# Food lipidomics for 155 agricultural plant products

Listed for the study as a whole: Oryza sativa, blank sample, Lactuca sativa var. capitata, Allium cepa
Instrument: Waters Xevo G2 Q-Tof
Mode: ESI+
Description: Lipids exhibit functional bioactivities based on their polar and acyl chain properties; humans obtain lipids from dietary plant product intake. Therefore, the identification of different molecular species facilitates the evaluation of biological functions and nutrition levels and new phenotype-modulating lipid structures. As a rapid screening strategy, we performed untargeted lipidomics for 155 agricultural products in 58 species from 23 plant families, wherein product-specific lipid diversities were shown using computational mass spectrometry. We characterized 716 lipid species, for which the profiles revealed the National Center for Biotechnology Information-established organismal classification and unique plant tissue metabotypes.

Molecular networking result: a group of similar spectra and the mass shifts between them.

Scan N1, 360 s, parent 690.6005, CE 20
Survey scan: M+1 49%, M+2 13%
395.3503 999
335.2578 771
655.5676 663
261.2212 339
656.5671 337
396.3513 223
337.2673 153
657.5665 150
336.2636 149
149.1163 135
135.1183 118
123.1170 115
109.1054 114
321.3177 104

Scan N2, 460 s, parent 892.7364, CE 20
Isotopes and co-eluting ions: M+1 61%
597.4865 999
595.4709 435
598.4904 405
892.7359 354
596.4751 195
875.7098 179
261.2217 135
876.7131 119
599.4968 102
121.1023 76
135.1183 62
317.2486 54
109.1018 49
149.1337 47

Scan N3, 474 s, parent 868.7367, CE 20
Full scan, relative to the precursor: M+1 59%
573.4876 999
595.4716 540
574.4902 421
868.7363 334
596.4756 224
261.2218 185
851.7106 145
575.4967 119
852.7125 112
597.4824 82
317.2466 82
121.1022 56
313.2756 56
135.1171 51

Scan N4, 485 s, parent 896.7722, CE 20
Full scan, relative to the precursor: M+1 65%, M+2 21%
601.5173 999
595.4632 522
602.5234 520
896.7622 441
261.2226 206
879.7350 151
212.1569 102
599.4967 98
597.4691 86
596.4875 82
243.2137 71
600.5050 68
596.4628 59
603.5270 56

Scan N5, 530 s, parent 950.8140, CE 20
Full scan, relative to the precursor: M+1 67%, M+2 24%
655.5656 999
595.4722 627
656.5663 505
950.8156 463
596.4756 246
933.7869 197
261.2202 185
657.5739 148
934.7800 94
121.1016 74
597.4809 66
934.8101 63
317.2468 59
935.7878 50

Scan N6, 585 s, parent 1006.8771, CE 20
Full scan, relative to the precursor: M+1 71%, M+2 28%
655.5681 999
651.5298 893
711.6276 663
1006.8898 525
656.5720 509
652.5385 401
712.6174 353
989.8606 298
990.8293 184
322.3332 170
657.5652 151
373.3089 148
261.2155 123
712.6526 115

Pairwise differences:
N3 to N5: +82.0773, +C6H10
N2 to N5: +58.0775, +C4H10
N1 to N5: +260.2135, +C18H28O
N5 to N6: +56.0631, +C4H8
N4 to N5: +54.0417, +C4H6

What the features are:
N5: Lipid: TG 58:7 (C61H104O6, [M+NH4]+). Only the total of carbons and double bonds is known.
N3: triacylglycerol; TG 52:6; C55H94O6; [M+NH4]+. Sum composition; the individual chains are not resolved.
N2: Level 3: TG 54:8 | C57H94O6 | [M+NH4]+.
N1: Lipid: DG 18:3_22:1 (C43H76O5, [M+NH4]+).
N6: [M+NH4]+ of TG 62:7, C65H112O6 (rule-based lipid annotation). Only the total of carbons and double bonds is known.
N4: Ion formula C57H102NO6+; adduct and structure open. Class: Glycerolipids.
